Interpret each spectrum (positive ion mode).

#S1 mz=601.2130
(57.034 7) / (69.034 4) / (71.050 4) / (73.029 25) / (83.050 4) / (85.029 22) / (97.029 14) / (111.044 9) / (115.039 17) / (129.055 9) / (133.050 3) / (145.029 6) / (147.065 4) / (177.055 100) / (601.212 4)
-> Composition C27H37O15+; not identified further. Confidence 0.96. RT = 6.9 min.
Peak assignments: 57.034 = C3H5O+; 69.034 = C4H5O+; 71.050 = C4H7O+; 73.029 = C3H5O2+; 83.050 = C5H7O+; 85.029 = C4H5O2+; 97.029 = C5H5O2+; 111.044 = C6H7O2+; 115.039 = C5H7O3+; 129.055 = C6H9O3+; 145.029 = C9H5O2+; 177.055 = C10H9O3+; 601.212 = precursor

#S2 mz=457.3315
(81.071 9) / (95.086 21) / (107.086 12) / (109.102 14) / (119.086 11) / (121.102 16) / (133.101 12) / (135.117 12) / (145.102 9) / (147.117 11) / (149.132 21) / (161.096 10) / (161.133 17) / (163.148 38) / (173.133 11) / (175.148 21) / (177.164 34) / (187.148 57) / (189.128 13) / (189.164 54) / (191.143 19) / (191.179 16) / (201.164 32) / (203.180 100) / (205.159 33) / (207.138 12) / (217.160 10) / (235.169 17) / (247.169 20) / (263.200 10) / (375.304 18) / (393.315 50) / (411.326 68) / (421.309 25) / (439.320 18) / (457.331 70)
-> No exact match. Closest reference: Maslinic acid, CC1(C)CCC2(C(=O)O)CCC3(C)C(=CCC4C5(C)CC(O)C(O)C(C)(C)C5CCC43C)C2C1 ([M+H]+ 473.3625), shifted by -16.0313 (-CH4). (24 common, 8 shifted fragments) Formula C29H44O4, [M+H]+. The scaffold is a hypothesis. RT = 6.9 min.
Peak assignments: 95.086 = C7H11+; 107.086 = C8H11+; 109.102 = C8H13+; 119.086 = C9H11+; 121.102 = C9H13+; 133.101 = C10H13+; 135.117 = C10H15+; 145.102 = C11H13+; 147.117 = C11H15+; 149.132 = C11H17+; 161.133 = C12H17+; 163.148 = C12H19+; 173.133 = C13H17+; 175.148 = C13H19+; 177.164 = C13H21+; 187.148 = C14H19+; 189.128 = C13H17O+; 189.164 = C14H21+; 191.143 = C13H19O+; 191.179 = C14H23+; 201.164 = C15H21+; 203.180 = C15H23+; 205.159 = C14H21O+; 375.304 = C28H39+ loss of CH6O4; 393.315 = C28H41O+ loss of CH2O2 + H2O; 411.326 = C28H43O2+ loss of CH2O2; 457.331 = precursor

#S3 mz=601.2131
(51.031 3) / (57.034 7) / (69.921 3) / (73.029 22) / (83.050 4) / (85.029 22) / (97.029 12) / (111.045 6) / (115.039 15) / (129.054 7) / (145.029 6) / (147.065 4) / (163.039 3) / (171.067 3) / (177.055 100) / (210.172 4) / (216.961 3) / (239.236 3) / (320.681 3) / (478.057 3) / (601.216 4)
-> Composition C27H37O15+; not identified further. Confidence 0.96. RT = 6.9 min.
Peak assignments: 57.034 = C3H5O+; 73.029 = C3H5O2+; 83.050 = C5H7O+; 85.029 = C4H5O2+; 97.029 = C5H5O2+; 111.045 = C6H7O2+; 115.039 = C5H7O3+; 129.054 = C6H9O3+; 145.029 = C9H5O2+; 177.055 = C10H9O3+; 601.216 = precursor

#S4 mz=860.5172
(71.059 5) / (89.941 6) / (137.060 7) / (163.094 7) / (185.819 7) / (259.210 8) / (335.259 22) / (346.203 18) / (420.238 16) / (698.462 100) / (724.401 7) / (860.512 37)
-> Unknown. RT = 7.3 min

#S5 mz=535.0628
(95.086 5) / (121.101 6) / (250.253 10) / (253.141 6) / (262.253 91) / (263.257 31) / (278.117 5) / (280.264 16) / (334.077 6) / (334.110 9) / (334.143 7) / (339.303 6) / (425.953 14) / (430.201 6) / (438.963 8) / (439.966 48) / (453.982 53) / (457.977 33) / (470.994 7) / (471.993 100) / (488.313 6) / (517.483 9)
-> Unknown. RT = 7.4 min

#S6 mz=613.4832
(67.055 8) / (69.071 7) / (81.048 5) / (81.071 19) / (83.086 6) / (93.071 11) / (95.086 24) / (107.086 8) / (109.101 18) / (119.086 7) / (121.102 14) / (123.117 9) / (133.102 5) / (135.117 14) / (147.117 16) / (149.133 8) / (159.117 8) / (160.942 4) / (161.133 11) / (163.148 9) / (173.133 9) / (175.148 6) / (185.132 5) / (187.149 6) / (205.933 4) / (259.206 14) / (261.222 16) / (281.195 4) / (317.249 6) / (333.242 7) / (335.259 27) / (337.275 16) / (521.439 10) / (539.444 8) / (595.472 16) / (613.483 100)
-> Likely formula C39H64O5 ([M+H]+, ion C39H65O5+). Confidence 0.96. RT = 7.5 min.
Peak assignments: 67.055 = C5H7+; 69.071 = C5H9+; 81.071 = C6H9+; 83.086 = C6H11+; 93.071 = C7H9+; 95.086 = C7H11+; 107.086 = C8H11+; 109.101 = C8H13+; 119.086 = C9H11+; 121.102 = C9H13+; 123.117 = C9H15+; 133.102 = C10H13+; 135.117 = C10H15+; 147.117 = C11H15+; 149.133 = C11H17+; 159.117 = C12H15+; 161.133 = C12H17+; 163.148 = C12H19+; 173.133 = C13H17+; 175.148 = C13H19+; 185.132 = C14H17+; 187.149 = C14H19+; 259.206 = C18H27O+; 261.222 = C18H29O+; 317.249 = C21H33O2+; 333.242 = C21H33O3+; 335.259 = C21H35O3+; 337.275 = C21H37O3+; 595.472 = C39H63O4+ loss of H2O; 613.483 = precursor

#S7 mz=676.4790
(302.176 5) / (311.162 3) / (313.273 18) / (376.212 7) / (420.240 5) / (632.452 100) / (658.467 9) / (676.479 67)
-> Formula only (level 4): C39H65NO8, [M+H]+. RT = 7.5 min.
Peak assignments: 302.176 = C18H24NO3+; 313.273 = C19H37O3+; 376.212 = C21H30NO5+; 420.240 = C23H34NO6+; 632.452 = C37H62NO7+ loss of C2H4O; 658.467 = C39H64NO7+ loss of H2O; 676.479 = precursor

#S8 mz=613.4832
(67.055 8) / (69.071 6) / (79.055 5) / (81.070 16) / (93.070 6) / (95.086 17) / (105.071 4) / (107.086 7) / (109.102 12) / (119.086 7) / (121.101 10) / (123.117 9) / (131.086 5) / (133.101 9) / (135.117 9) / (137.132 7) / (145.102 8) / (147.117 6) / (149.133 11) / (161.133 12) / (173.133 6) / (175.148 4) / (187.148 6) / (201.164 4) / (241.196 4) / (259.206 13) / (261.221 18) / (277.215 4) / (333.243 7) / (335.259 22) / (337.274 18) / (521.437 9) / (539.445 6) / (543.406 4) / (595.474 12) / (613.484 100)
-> Likely formula C39H64O5 ([M+H]+, ion C39H65O5+). Likely class: Glycerolipids. Confidence 0.97. RT = 7.5 min.
Peak assignments: 67.055 = C5H7+; 69.071 = C5H9+; 79.055 = C6H7+; 81.070 = C6H9+; 93.070 = C7H9+; 95.086 = C7H11+; 105.071 = C8H9+; 107.086 = C8H11+; 109.102 = C8H13+; 119.086 = C9H11+; 121.101 = C9H13+; 123.117 = C9H15+; 131.086 = C10H11+; 133.101 = C10H13+; 135.117 = C10H15+; 137.132 = C10H17+; 145.102 = C11H13+; 147.117 = C11H15+; 149.133 = C11H17+; 161.133 = C12H17+; 173.133 = C13H17+; 175.148 = C13H19+; 187.148 = C14H19+; 201.164 = C15H21+; 241.196 = C18H25+; 259.206 = C18H27O+; 261.221 = C18H29O+; 333.243 = C21H33O3+; 335.259 = C21H35O3+; 337.274 = C21H37O3+; 521.437 = C36H57O2+ loss of C3H8O3; 539.445 = C36H59O3+ loss of C3H6O2; 543.406 = C34H55O5+ loss of C5H10; 595.474 = C39H63O4+ loss of H2O; 613.484 = precursor

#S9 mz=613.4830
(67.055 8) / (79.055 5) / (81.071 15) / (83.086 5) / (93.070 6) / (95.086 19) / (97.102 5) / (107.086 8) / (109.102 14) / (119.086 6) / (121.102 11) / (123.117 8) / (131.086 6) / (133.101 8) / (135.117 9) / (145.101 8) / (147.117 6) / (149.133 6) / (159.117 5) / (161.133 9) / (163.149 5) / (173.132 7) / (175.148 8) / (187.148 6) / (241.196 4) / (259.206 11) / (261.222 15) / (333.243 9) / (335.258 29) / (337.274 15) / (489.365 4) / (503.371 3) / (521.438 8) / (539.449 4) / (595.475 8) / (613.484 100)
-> Likely formula C39H64O5 ([M+H]+, ion C39H65O5+). Likely class: Glycerolipids. Confidence 0.97. RT = 7.5 min.
Peak assignments: 67.055 = C5H7+; 79.055 = C6H7+; 81.071 = C6H9+; 83.086 = C6H11+; 93.070 = C7H9+; 95.086 = C7H11+; 97.102 = C7H13+; 107.086 = C8H11+; 109.102 = C8H13+; 119.086 = C9H11+; 121.102 = C9H13+; 123.117 = C9H15+; 131.086 = C10H11+; 133.101 = C10H13+; 135.117 = C10H15+; 145.101 = C11H13+; 147.117 = C11H15+; 149.133 = C11H17+; 159.117 = C12H15+; 161.133 = C12H17+; 163.149 = C12H19+; 173.132 = C13H17+; 175.148 = C13H19+; 187.148 = C14H19+; 241.196 = C18H25+; 259.206 = C18H27O+; 261.222 = C18H29O+; 333.243 = C21H33O3+; 335.258 = C21H35O3+; 337.274 = C21H37O3+; 521.438 = C36H57O2+ loss of C3H8O3; 539.449 = C36H59O3+ loss of C3H6O2; 595.475 = C39H63O4+ loss of H2O; 613.484 = precursor

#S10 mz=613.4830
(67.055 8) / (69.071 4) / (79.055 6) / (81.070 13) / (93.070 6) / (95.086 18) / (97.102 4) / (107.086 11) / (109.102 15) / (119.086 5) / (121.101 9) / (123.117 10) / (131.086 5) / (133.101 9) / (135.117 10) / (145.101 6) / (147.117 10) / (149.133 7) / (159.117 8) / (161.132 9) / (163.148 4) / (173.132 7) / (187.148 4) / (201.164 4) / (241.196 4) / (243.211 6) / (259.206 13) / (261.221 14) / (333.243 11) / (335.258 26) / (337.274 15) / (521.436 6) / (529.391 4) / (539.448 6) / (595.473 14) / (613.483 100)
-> Likely formula C39H64O5 ([M+H]+, ion C39H65O5+). Confidence 0.97. RT = 7.5 min.
Peak assignments: 67.055 = C5H7+; 69.071 = C5H9+; 79.055 = C6H7+; 81.070 = C6H9+; 93.070 = C7H9+; 95.086 = C7H11+; 97.102 = C7H13+; 107.086 = C8H11+; 109.102 = C8H13+; 119.086 = C9H11+; 121.101 = C9H13+; 123.117 = C9H15+; 131.086 = C10H11+; 133.101 = C10H13+; 135.117 = C10H15+; 145.101 = C11H13+; 147.117 = C11H15+; 149.133 = C11H17+; 159.117 = C12H15+; 161.132 = C12H17+; 163.148 = C12H19+; 173.132 = C13H17+; 187.148 = C14H19+; 201.164 = C15H21+; 241.196 = C18H25+; 243.211 = C18H27+; 259.206 = C18H27O+; 261.221 = C18H29O+; 333.243 = C21H33O3+; 335.258 = C21H35O3+; 337.274 = C21H37O3+; 521.436 = C36H57O2+ loss of C3H8O3; 529.391 = C33H53O5+ loss of C6H12; 539.448 = C36H59O3+ loss of C3H6O2; 595.473 = C39H63O4+ loss of H2O; 613.483 = precursor

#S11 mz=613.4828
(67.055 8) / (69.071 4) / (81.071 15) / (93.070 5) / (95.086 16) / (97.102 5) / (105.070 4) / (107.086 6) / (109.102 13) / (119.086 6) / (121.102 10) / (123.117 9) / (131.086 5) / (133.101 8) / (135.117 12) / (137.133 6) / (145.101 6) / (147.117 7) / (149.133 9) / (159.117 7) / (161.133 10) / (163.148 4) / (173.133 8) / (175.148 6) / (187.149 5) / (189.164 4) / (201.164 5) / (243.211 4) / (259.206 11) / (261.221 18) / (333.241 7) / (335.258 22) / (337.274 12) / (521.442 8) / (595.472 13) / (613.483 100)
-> Likely formula C39H64O5 ([M+H]+, ion C39H65O5+). Likely class: Glycerolipids. Confidence 0.98. RT = 7.5 min.
Peak assignments: 67.055 = C5H7+; 69.071 = C5H9+; 81.071 = C6H9+; 93.070 = C7H9+; 95.086 = C7H11+; 97.102 = C7H13+; 105.070 = C8H9+; 107.086 = C8H11+; 109.102 = C8H13+; 119.086 = C9H11+; 121.102 = C9H13+; 123.117 = C9H15+; 131.086 = C10H11+; 133.101 = C10H13+; 135.117 = C10H15+; 137.133 = C10H17+; 145.101 = C11H13+; 147.117 = C11H15+; 149.133 = C11H17+; 159.117 = C12H15+; 161.133 = C12H17+; 163.148 = C12H19+; 173.133 = C13H17+; 175.148 = C13H19+; 187.149 = C14H19+; 189.164 = C14H21+; 201.164 = C15H21+; 243.211 = C18H27+; 259.206 = C18H27O+; 261.221 = C18H29O+; 335.258 = C21H35O3+; 337.274 = C21H37O3+; 595.472 = C39H63O4+ loss of H2O; 613.483 = precursor

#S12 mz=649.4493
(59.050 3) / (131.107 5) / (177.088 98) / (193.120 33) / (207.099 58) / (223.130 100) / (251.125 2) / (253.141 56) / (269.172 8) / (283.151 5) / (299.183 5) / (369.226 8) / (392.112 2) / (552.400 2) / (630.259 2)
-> No annotation. RT = 7.5 min

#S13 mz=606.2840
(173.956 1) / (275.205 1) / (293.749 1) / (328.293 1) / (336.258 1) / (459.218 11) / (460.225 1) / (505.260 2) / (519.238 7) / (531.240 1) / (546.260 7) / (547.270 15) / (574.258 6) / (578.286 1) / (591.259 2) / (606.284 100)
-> Unknown. RT = 7.5 min

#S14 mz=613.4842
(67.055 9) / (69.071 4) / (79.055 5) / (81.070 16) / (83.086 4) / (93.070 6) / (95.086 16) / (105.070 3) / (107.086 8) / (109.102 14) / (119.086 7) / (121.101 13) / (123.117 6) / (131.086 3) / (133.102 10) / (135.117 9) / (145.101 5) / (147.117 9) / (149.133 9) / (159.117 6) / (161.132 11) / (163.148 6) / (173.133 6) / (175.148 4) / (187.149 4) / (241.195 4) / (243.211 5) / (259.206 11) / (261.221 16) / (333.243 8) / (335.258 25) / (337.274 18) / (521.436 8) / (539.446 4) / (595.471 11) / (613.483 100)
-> Likely formula C39H64O5 ([M+H]+, ion C39H65O5+). Confidence 0.98. RT = 7.6 min.
Peak assignments: 67.055 = C5H7+; 69.071 = C5H9+; 79.055 = C6H7+; 81.070 = C6H9+; 83.086 = C6H11+; 93.070 = C7H9+; 95.086 = C7H11+; 105.070 = C8H9+; 107.086 = C8H11+; 109.102 = C8H13+; 119.086 = C9H11+; 121.101 = C9H13+; 123.117 = C9H15+; 131.086 = C10H11+; 133.102 = C10H13+; 135.117 = C10H15+; 145.101 = C11H13+; 147.117 = C11H15+; 149.133 = C11H17+; 159.117 = C12H15+; 161.132 = C12H17+; 163.148 = C12H19+; 173.133 = C13H17+; 175.148 = C13H19+; 187.149 = C14H19+; 241.195 = C18H25+; 243.211 = C18H27+; 259.206 = C18H27O+; 261.221 = C18H29O+; 333.243 = C21H33O3+; 335.258 = C21H35O3+; 337.274 = C21H37O3+; 521.436 = C36H57O2+ loss of C3H8O3; 539.446 = C36H59O3+ loss of C3H6O2; 595.471 = C39H63O4+ loss of H2O; 613.483 = precursor

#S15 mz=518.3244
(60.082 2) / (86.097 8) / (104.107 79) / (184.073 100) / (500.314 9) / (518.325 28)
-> LPC 18:3, C26H48NO7P, [M+H]+; lysophosphatidylcholine by its class-specific fragments. The chain is known only by its carbons and double bonds. RT = 7.6 min.
Peak assignments: 86.097 = C5H12N+; 104.107 = C5H14NO+; 184.073 = C5H15NO4P+; 500.314 = C26H47NO6P+ loss of H2O; 518.325 = precursor

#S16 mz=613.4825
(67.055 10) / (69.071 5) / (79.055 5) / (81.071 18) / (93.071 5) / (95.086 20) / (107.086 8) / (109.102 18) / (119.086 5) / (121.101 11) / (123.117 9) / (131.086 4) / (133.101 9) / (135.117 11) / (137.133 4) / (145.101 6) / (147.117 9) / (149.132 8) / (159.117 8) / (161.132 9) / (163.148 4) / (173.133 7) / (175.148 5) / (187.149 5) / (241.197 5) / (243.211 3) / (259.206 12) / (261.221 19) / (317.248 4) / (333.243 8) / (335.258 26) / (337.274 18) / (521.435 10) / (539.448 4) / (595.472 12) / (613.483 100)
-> Likely formula C39H64O5 ([M+H]+, ion C39H65O5+). Likely class: Glycerolipids. Confidence 0.98. RT = 7.6 min.
Peak assignments: 67.055 = C5H7+; 69.071 = C5H9+; 79.055 = C6H7+; 81.071 = C6H9+; 93.071 = C7H9+; 95.086 = C7H11+; 107.086 = C8H11+; 109.102 = C8H13+; 119.086 = C9H11+; 121.101 = C9H13+; 123.117 = C9H15+; 131.086 = C10H11+; 133.101 = C10H13+; 135.117 = C10H15+; 137.133 = C10H17+; 145.101 = C11H13+; 147.117 = C11H15+; 149.132 = C11H17+; 159.117 = C12H15+; 161.132 = C12H17+; 163.148 = C12H19+; 173.133 = C13H17+; 175.148 = C13H19+; 187.149 = C14H19+; 243.211 = C18H27+; 259.206 = C18H27O+; 261.221 = C18H29O+; 317.248 = C21H33O2+; 333.243 = C21H33O3+; 335.258 = C21H35O3+; 337.274 = C21H37O3+; 521.435 = C36H57O2+ loss of C3H8O3; 539.448 = C36H59O3+ loss of C3H6O2; 595.472 = C39H63O4+ loss of H2O; 613.483 = precursor

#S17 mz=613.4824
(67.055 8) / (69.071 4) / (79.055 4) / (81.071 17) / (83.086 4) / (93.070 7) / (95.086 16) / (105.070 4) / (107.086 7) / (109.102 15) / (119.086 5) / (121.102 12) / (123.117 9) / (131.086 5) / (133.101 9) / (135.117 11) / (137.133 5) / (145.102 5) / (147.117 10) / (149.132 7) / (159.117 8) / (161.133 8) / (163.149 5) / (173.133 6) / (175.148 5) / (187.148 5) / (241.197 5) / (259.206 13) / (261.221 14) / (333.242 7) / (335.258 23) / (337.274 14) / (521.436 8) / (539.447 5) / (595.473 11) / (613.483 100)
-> Likely formula C39H64O5 ([M+H]+, ion C39H65O5+). Confidence 0.98. RT = 7.6 min.
Peak assignments: 67.055 = C5H7+; 69.071 = C5H9+; 79.055 = C6H7+; 81.071 = C6H9+; 83.086 = C6H11+; 93.070 = C7H9+; 95.086 = C7H11+; 105.070 = C8H9+; 107.086 = C8H11+; 109.102 = C8H13+; 119.086 = C9H11+; 121.102 = C9H13+; 123.117 = C9H15+; 131.086 = C10H11+; 133.101 = C10H13+; 135.117 = C10H15+; 137.133 = C10H17+; 145.102 = C11H13+; 147.117 = C11H15+; 149.132 = C11H17+; 159.117 = C12H15+; 161.133 = C12H17+; 163.149 = C12H19+; 173.133 = C13H17+; 175.148 = C13H19+; 187.148 = C14H19+; 241.197 = C18H25+; 259.206 = C18H27O+; 261.221 = C18H29O+; 333.242 = C21H33O3+; 335.258 = C21H35O3+; 337.274 = C21H37O3+; 521.436 = C36H57O2+ loss of C3H8O3; 539.447 = C36H59O3+ loss of C3H6O2; 595.473 = C39H63O4+ loss of H2O; 613.483 = precursor

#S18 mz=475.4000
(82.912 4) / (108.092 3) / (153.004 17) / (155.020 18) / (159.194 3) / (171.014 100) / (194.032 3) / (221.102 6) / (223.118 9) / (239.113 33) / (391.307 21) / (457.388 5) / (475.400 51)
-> Not annotated. RT = 7.6 min

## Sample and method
Species: Celosia argentea
Instrument: Orbitrap Fusion
Study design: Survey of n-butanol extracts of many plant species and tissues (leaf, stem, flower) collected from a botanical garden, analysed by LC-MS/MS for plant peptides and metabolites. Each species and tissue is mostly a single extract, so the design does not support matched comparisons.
Material: leaf
Setting: botanical garden, adult live plants
Data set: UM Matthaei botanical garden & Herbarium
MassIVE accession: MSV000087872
